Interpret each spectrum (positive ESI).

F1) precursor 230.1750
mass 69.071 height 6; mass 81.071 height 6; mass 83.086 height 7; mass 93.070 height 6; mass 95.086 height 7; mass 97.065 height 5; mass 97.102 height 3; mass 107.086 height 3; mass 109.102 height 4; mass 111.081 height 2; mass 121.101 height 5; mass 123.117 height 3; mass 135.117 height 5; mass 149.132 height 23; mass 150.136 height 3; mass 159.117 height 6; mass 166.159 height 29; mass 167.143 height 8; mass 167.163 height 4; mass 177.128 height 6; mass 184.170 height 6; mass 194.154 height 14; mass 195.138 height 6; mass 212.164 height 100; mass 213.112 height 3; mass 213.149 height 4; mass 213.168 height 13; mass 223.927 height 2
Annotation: Likely formula C12H23NO3 ([M+H]+, ion C12H24NO3+). Class: Fatty Acyls. (p = 0.97). RT = 3.5 min.
Candidates for C12H23NO3 [M+H]+, with the chance of each: 12-amino-12-oxododecanoic acid, NC(=O)CCCCCCCCCCC(=O)O (in silico), p=21%; other, p=79%
Peak assignments: 212.164 C12H22NO2+; 195.138 C12H19O2+; 194.154 C12H20NO+; 184.170 C11H22NO+; 177.128 C12H17O+; 167.143 C11H19O+; 166.159 C11H20N+; 159.117 C12H15+; 149.132 C11H17+; 135.117 C10H15+; 121.101 C9H13+; 109.102 C8H13+; 97.065 C6H9O+; 95.086 C7H11+; 93.070 C7H9+; 83.086 C6H11+; 81.071 C6H9+; 69.071 C5H9+

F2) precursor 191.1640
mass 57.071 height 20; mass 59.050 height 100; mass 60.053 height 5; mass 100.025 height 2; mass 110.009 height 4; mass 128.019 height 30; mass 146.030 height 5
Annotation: Likely formula C10H22O3 ([M+H]+, ion C10H23O3+). Class: Organooxygen compounds. (p = 0.92). RT = 3.6 min.
Candidates for C10H22O3 [M+H]+, with the chance of each: 1-(1-butoxypropan-2-yloxy)propan-2-ol, CCCCOCC(C)OCC(C)O, p=27%; 2-(2-butoxypropoxy)propan-1-ol, CCCCOC(C)COC(C)CO, p=5%; 3-(3-butoxypropoxy)propan-1-ol, CCCCOCCCOCCCO (in silico), p=3%; 1-(2-butoxypropoxy)propan-2-ol, CCCCOC(C)COCC(C)O, p=3%; other, p=62%
Peak assignments: 59.050 C3H7O+; 57.071 C4H9+

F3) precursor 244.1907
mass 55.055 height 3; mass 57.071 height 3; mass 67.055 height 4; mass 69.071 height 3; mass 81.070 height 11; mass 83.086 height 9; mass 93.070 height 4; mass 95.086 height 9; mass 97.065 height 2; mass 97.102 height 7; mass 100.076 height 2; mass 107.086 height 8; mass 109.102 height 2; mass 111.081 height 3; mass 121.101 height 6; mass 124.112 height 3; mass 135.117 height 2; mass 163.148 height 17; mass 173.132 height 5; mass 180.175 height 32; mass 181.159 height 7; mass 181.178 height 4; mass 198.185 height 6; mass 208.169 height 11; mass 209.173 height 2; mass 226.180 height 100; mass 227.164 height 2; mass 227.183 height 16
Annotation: Likely formula C13H25NO3 ([M+H]+, ion C13H26NO3+). Class: Fatty Acyls. (p = 0.98). RT = 3.8 min.
Candidates for C13H25NO3 [M+H]+, with the chance of each: 13-amino-13-oxotridecanoic acid, NC(=O)CCCCCCCCCCCC(=O)O (in silico), p=21%; other, p=79%
Peak assignments: 226.180 C13H24NO2+; 208.169 C13H22NO+; 198.185 C12H24NO+; 181.159 C12H21O+; 180.175 C12H22N+; 173.132 C13H17+; 163.148 C12H19+; 121.101 C9H13+; 107.086 C8H11+; 97.102 C7H13+; 95.086 C7H11+; 83.086 C6H11+; 81.070 C6H9+

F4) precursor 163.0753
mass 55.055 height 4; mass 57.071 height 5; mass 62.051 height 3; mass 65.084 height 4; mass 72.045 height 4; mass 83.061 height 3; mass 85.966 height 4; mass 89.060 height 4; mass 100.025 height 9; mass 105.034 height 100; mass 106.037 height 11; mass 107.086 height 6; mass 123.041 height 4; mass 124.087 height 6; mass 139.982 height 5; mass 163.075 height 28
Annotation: Ion formula C10H11O2+; adduct and structure open. (p = 0.94). RT = 3.8 min.
Peak assignments: 163.075 C10H11O2+ precursor; 107.086 C8H11+; 105.034 C7H5O+; 55.055 C4H7+

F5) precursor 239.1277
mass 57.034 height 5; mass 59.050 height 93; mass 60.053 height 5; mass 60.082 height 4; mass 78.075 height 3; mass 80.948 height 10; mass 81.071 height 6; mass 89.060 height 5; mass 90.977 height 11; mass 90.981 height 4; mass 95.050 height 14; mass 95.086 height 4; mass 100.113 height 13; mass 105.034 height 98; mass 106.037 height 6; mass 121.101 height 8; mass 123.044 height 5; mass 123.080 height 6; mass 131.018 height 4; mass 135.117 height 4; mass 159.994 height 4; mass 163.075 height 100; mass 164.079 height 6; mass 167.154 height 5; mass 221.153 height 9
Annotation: Likely formula C13H18O4 ([M+H]+, ion C13H19O4+). Class: Benzene and substituted derivatives. (p = 0.97). RT = 3.9 min.
Candidates for C13H18O4 [M+H]+, with the chance of each: 1-(1-hydroxypropan-2-yloxy)propan-2-yl benzoate, CC(CO)OCC(C)OC(=O)c1ccccc1, p=5%; 3-(3-hydroxypropoxy)propyl benzoate, O=C(OCCCOCCCO)c1ccccc1, p=4%; 1-(2-hydroxypropoxy)propan-2-yl benzoate, CC(O)COCC(C)OC(=O)c1ccccc1, p=3%; other, p=88%
Peak assignments: 163.075 C10H11O2+; 123.080 C8H11O+; 123.044 C7H7O2+; 121.101 C9H13+; 105.034 C7H5O+; 95.086 C7H11+; 95.050 C6H7O+; 89.060 C4H9O2+; 81.071 C6H9+; 59.050 C3H7O+; 57.034 C3H5O+

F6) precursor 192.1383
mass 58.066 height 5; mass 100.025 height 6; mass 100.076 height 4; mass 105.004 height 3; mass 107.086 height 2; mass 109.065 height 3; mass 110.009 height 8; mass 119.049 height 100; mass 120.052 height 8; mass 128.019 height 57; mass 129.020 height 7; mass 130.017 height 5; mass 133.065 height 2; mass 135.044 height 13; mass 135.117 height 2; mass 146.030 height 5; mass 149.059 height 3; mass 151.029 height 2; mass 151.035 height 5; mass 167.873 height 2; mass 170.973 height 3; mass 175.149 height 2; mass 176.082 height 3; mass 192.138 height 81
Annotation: Ion formula C12H18NO+; adduct and structure open. Class: Benzene and substituted derivatives. (p = 1.00). RT = 3.9 min.
Peak assignments: 192.138 C12H18NO+ precursor; 119.049 C8H7O+; 100.076 C5H10NO+; 58.066 C3H8N+

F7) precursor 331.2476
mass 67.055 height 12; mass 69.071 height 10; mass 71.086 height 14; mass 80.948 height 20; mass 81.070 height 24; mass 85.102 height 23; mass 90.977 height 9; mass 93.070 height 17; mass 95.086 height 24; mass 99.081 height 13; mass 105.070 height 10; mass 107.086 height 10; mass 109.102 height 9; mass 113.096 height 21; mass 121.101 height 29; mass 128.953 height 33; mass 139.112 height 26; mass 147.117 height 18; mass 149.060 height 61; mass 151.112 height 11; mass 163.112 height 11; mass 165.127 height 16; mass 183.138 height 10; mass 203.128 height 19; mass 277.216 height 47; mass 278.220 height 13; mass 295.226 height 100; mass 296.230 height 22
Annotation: Likely formula C18H34O5 ([M+H]+, ion C18H35O5+). (p = 0.97). RT = 4.1 min.
Peak assignments: 295.226 C18H31O3+; 277.216 C18H29O2+; 203.128 C10H19O4+; 183.138 C11H19O2+; 165.127 C11H17O+; 163.112 C11H15O+; 151.112 C10H15O+; 149.060 C9H9O2+; 147.117 C11H15+; 139.112 C9H15O+; 121.101 C9H13+; 113.096 C7H13O+; 109.102 C8H13+; 107.086 C8H11+; 105.070 C8H9+; 99.081 C6H11O+; 95.086 C7H11+; 93.070 C7H9+; 85.102 C6H13+; 81.070 C6H9+; 71.086 C5H11+; 69.071 C5H9+; 67.055 C5H7+

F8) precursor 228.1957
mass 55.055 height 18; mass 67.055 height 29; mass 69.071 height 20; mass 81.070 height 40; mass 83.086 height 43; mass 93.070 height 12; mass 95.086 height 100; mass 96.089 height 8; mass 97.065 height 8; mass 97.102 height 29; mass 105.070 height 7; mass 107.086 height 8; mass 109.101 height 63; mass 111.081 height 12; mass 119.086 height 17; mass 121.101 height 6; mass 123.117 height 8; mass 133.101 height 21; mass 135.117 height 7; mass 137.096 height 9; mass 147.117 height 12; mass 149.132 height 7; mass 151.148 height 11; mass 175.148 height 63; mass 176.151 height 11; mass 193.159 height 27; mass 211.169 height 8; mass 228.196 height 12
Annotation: Ion formula C13H26NO2+; adduct and structure open. Class: Fatty Acyls. (p = 1.00). RT = 4.1 min.
Peak assignments: 228.196 C13H26NO2+ precursor; 211.169 C13H23O2+; 193.159 C13H21O+; 175.148 C13H19+; 151.148 C11H19+; 149.132 C11H17+; 147.117 C11H15+; 135.117 C10H15+; 133.101 C10H13+; 123.117 C9H15+; 121.101 C9H13+; 119.086 C9H11+; 111.081 C7H11O+; 109.101 C8H13+; 107.086 C8H11+; 105.070 C8H9+; 97.102 C7H13+; 97.065 C6H9O+; 95.086 C7H11+; 93.070 C7H9+; 83.086 C6H11+; 81.070 C6H9+; 69.071 C5H9+; 67.055 C5H7+; 55.055 C4H7+

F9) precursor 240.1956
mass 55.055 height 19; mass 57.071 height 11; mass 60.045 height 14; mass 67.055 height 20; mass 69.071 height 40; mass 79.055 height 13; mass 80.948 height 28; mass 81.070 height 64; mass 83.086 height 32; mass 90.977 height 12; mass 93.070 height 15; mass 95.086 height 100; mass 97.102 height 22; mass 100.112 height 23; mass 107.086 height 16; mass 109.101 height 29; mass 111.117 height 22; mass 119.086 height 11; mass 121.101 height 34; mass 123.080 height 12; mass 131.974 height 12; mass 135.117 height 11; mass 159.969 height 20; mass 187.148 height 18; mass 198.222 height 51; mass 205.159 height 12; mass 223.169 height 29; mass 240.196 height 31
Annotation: Ion formula C14H26NO2+; adduct and structure open. (p = 0.99). RT = 4.2 min.
Peak assignments: 240.196 C14H26NO2+ precursor; 223.169 C14H23O2+; 205.159 C14H21O+; 187.148 C14H19+; 135.117 C10H15+; 123.080 C8H11O+; 121.101 C9H13+; 119.086 C9H11+; 111.117 C8H15+; 109.101 C8H13+; 107.086 C8H11+; 97.102 C7H13+; 95.086 C7H11+; 93.070 C7H9+; 83.086 C6H11+; 81.070 C6H9+; 79.055 C6H7+; 69.071 C5H9+; 67.055 C5H7+; 57.071 C4H9+; 55.055 C4H7+

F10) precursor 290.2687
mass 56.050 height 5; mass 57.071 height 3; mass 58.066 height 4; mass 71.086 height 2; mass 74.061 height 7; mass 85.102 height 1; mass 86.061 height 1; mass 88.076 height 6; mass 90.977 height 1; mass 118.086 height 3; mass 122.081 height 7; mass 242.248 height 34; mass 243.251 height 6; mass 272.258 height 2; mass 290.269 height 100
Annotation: Ion formula C16H36NO3+; adduct and structure open. Class: Organonitrogen compounds. (p = 0.99). RT = 4.4 min.
Peak assignments: 290.269 C16H36NO3+ precursor; 272.258 C16H34NO2+; 242.248 C15H32NO+; 122.081 C4H12NO3+; 118.086 C5H12NO2+; 88.076 C4H10NO+; 86.061 C4H8NO+; 74.061 C3H8NO+; 71.086 C5H11+; 58.066 C3H8N+; 57.071 C4H9+; 56.050 C3H6N+

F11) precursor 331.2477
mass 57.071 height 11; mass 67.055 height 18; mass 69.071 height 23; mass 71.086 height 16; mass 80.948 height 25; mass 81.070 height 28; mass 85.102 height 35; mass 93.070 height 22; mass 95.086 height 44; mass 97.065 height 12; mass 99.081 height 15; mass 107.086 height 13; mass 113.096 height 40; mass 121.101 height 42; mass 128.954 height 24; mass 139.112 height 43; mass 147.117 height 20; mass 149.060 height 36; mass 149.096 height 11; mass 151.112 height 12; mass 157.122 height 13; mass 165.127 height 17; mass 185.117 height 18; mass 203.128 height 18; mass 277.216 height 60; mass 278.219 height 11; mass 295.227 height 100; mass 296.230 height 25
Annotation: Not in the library, but it fragments like FA 18:1;O2 offset by +15.9949 = +O. Ion C18H35O5+, neutral C18H34O5. The scaffold is a hypothesis. RT = 4.4 min.
Peak assignments: 295.227 C18H31O3+; 277.216 C18H29O2+; 203.128 C10H19O4+; 165.127 C11H17O+; 151.112 C10H15O+; 149.096 C10H13O+; 149.060 C9H9O2+; 147.117 C11H15+; 139.112 C9H15O+; 121.101 C9H13+; 113.096 C7H13O+; 107.086 C8H11+; 99.081 C6H11O+; 97.065 C6H9O+; 95.086 C7H11+; 93.070 C7H9+; 85.102 C6H13+; 81.070 C6H9+; 71.086 C5H11+; 69.071 C5H9+; 67.055 C5H7+; 57.071 C4H9+

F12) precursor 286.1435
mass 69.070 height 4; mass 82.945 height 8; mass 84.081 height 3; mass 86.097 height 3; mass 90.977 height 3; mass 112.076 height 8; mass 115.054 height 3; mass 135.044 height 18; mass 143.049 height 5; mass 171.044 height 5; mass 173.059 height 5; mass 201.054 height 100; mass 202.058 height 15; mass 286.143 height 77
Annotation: [M+H]+ of Piperine (C17H19NO3); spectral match. O=C(C=CC=Cc1ccc2c(c1)OCO2)N1CCCCC1. Belongs to Alkaloids and derivatives. RT = 4.6 min.
Peak assignments: 286.143 C17H20NO3+ precursor; 201.054 C12H9O3+ from *C(=O)C=CC=Cc1ccc2c(c1)OCO2; 173.059 C11H9O2+ from *C=CC=Cc1ccc2c(c1)OCO2; 171.044 C11H7O2+; 143.049 C10H7O+; 135.044 C8H7O2+; 115.054 C9H7+; 112.076 C6H10NO+ from *C(=O)N1CCCCC1; 86.097 C5H12N+ from *N1CCCCC1; 84.081 C5H10N+ tetrahydropyridinium (piperidine type); 69.070 C5H9+

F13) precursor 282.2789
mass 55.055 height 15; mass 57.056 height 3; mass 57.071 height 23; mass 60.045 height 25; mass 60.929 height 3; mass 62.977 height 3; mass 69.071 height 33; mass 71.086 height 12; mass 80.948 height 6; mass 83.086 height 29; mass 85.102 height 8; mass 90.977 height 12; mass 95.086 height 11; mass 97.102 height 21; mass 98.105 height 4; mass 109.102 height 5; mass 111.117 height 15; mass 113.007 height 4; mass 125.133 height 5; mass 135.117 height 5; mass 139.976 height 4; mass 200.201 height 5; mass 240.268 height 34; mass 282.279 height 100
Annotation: Ion formula C18H36NO+; adduct and structure open. (p = 1.00). RT = 5.0 min.
Candidates, with the chance of each: N-[(E)-hexadec-2-enyl]acetamide, CCCCCCCCCCCCCC=CCNC(C)=O as [M+H]+, p=44%; N-[(2S,3R)-3-hydroxyhexadecan-2-yl]acetamide, CCCCCCCCCCCCCC(O)C(C)NC(C)=O as [M+H-H2O]+, p=8%; other, p=48%
Peak assignments: 282.279 C18H36NO+ precursor; 240.268 C16H34N+; 200.201 C12H26NO+; 135.117 C10H15+; 125.133 C9H17+; 111.117 C8H15+; 109.102 C8H13+; 97.102 C7H13+; 95.086 C7H11+; 85.102 C6H13+; 83.086 C6H11+; 71.086 C5H11+; 69.071 C5H9+; 60.045 C2H6NO+; 57.071 C4H9+; 55.055 C4H7+

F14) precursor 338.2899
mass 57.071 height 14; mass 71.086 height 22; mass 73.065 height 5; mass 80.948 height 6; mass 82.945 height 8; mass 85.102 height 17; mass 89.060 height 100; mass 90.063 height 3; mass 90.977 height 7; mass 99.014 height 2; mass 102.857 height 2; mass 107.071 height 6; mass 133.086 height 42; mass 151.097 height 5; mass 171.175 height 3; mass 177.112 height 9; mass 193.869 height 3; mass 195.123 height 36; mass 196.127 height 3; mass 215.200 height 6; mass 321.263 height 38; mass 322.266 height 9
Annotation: Likely formula C17H36O5 ([M+NH4]+, ion C17H40NO5+). Class: Organooxygen compounds. (p = 1.00). RT = 5.0 min.
Candidates for C17H36O5 [M+NH4]+, with the chance of each: 2-[2-[2-(2-nonoxyethoxy)ethoxy]ethoxy]ethanol, CCCCCCCCCOCCOCCOCCOCCO, p=29%; 2-[2-[2-[2-(7-methyloctoxy)ethoxy]ethoxy]ethoxy]ethanol, CC(C)CCCCCCOCCOCCOCCOCCO, p=18%; 2-[2-[2-[2-(6-methyloctoxy)ethoxy]ethoxy]ethoxy]ethanol, CCC(C)CCCCCOCCOCCOCCOCCO, p=9%; other, p=44%
Peak assignments: 321.263 C17H37O5+; 195.123 C8H19O5+; 151.097 C6H15O4+; 107.071 C4H11O3+; 85.102 C6H13+; 73.065 C4H9O+; 71.086 C5H11+; 57.071 C4H9+

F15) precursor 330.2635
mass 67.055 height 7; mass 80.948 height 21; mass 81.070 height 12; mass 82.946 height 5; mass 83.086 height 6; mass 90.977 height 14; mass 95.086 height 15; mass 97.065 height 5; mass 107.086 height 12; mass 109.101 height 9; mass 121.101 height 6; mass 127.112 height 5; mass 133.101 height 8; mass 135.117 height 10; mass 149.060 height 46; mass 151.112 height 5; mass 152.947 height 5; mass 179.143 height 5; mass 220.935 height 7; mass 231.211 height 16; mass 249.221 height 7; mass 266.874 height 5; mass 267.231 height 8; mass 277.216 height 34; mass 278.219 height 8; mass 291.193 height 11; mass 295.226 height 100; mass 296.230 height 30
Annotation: Likely formula C18H32O4 ([M+NH4]+, ion C18H36NO4+). (p = 0.96). RT = 5.1 min.
Peak assignments: 295.226 C18H31O3+; 277.216 C18H29O2+; 249.221 C17H29O+; 231.211 C17H27+; 179.143 C12H19O+; 151.112 C10H15O+; 149.060 C9H9O2+; 135.117 C10H15+; 133.101 C10H13+; 127.112 C8H15O+; 121.101 C9H13+; 109.101 C8H13+; 107.086 C8H11+; 97.065 C6H9O+; 95.086 C7H11+; 83.086 C6H11+; 81.070 C6H9+; 67.055 C5H7+

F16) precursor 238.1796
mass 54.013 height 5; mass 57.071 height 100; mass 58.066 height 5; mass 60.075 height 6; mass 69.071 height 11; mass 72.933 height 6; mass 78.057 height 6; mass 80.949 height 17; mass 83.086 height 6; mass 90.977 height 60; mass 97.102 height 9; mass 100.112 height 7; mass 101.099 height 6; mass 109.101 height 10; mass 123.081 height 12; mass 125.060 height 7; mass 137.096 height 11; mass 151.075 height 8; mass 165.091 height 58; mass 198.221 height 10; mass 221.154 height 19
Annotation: Likely formula C14H20O2 ([M+NH4]+, ion C14H24NO2+). (p = 0.94). RT = 5.3 min.
Candidates for C14H20O2 [M+NH4]+, with the chance of each: 2,2,5,7,8-Pentamethyl-6-chromanol, Cc1c(C)c2c(c(C)c1O)CCC(C)(C)O2, p=35%; 2,6-Di-tert-butyl-1,4-benzoquinone, CC(C)(C)C1=CC(=O)C=C(C(C)(C)C)C1=O, p=15%; CC(C)(C)C1=CC(=O)C(C(C)(C)C)=CC1=O, p=9%; 3,5-Di-tert-butyl-o-benzoquinone, CC(C)(C)C1=CC(=O)C(=O)C(C(C)(C)C)=C1, p=4%; other, p=37%
Peak assignments: 221.154 C14H21O2+; 165.091 C10H13O2+; 151.075 C9H11O2+; 137.096 C9H13O+; 125.060 C7H9O2+; 123.081 C8H11O+; 109.101 C8H13+; 97.102 C7H13+; 83.086 C6H11+; 69.071 C5H9+; 57.071 C4H9+

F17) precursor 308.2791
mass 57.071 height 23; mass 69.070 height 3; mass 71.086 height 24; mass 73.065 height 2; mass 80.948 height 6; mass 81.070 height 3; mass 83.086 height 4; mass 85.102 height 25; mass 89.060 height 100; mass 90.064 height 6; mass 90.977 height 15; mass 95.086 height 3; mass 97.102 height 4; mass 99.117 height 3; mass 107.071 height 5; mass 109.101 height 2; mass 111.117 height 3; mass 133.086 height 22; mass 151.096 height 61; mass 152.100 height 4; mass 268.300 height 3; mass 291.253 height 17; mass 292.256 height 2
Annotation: Likely formula C16H34O4 ([M+NH4]+, ion C16H38NO4+). Class: Organooxygen compounds. (p = 0.98). RT = 5.4 min.
Candidates for C16H34O4 [M+NH4]+, with the chance of each: 2-[2-(2-decoxyethoxy)ethoxy]ethanol, CCCCCCCCCCOCCOCCOCCO, p=49%; 2-[2-[2-(8-methylnonoxy)ethoxy]ethoxy]ethanol, CC(C)CCCCCCCOCCOCCOCCO, p=14%; 2-[2-[2-(3-methylnonoxy)ethoxy]ethoxy]ethanol, CCCCCCC(C)CCOCCOCCOCCO, p=6%; 2-[2-[2-(7-methylnonoxy)ethoxy]ethoxy]ethanol, CCC(C)CCCCCCOCCOCCOCCO, p=4%; other, p=27%
Peak assignments: 291.253 C16H35O4+; 151.096 C6H15O4+; 107.071 C4H11O3+; 85.102 C6H13+; 83.086 C6H11+; 71.086 C5H11+; 57.071 C4H9+

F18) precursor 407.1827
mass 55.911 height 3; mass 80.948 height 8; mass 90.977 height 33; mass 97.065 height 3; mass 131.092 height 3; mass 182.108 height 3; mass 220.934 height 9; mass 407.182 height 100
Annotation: Not annotated. RT = 5.4 min

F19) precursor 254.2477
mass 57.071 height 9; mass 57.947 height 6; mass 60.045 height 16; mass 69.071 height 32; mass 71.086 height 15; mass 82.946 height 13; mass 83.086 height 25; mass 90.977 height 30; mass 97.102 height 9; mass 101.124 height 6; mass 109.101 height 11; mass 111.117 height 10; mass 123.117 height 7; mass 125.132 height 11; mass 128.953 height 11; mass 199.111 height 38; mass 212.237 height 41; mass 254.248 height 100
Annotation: Ion formula C16H32NO+; adduct and structure open. (p = 0.99). RT = 5.4 min.
Peak assignments: 254.248 C16H32NO+ precursor; 212.237 C14H30N+; 125.132 C9H17+; 123.117 C9H15+; 111.117 C8H15+; 109.101 C8H13+; 97.102 C7H13+; 83.086 C6H11+; 71.086 C5H11+; 69.071 C5H9+; 60.045 C2H6NO+; 57.071 C4H9+

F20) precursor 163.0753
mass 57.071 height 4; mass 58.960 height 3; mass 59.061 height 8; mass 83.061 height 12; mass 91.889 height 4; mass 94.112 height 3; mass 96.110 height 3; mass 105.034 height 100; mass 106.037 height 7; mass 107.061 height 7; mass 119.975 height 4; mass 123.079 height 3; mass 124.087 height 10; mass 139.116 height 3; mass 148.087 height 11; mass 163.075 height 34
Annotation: Ion formula C10H11O2+; adduct and structure open. Possibly formed in the source. (p = 0.99). RT = 5.5 min.
Peak assignments: 163.075 C10H11O2+ precursor; 105.034 C7H5O+

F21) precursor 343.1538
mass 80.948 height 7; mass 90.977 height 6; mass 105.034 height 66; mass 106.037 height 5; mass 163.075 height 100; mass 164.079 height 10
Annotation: Ion formula C20H23O5+; adduct and structure open. Class: Benzene and substituted derivatives. (p = 1.00). RT = 5.5 min.
Peak assignments: 163.075 C10H11O2+; 105.034 C7H5O+

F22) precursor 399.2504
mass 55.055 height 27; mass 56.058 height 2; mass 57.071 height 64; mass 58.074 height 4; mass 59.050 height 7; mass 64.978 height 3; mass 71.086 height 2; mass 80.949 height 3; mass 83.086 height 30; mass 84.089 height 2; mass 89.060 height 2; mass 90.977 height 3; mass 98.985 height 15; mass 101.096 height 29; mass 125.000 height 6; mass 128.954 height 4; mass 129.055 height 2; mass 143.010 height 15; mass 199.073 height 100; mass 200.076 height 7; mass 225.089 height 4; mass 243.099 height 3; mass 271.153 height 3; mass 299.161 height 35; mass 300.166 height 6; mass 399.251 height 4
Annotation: Best structure, with high confidence: Tri(butoxyethyl)phosphate, CCCCOCCOP(=O)(OCCOCCCC)OCCOCCCC (C18H39O7P, [M+H]+). Class: Organic phosphoric acids and derivatives. (p = 0.96). RT = 5.6 min.
Candidates for C18H39O7P [M+H]+, with the chance of each: Tri(butoxyethyl)phosphate, CCCCOCCOP(=O)(OCCOCCCC)OCCOCCCC, p=96%; other, p=4%
Peak assignments: 399.251 C18H40O7P+ precursor; 299.161 C12H28O6P+ from *OP(=O)(OCCOCCCC)OCCOCCCC; 199.073 C6H16O5P+; 143.010 C2H8O5P+; 125.000 C2H6O4P+; 101.096 C6H13O+ from *CCOCCCC; 98.985 H4O4P+; 83.086 C6H11+; 59.050 C3H7O+; 57.071 C4H9+ from *CCCC; 55.055 C4H7+

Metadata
Species: Homo sapiens
Acquired on: Q Exactive
Material: blood plasma
Project: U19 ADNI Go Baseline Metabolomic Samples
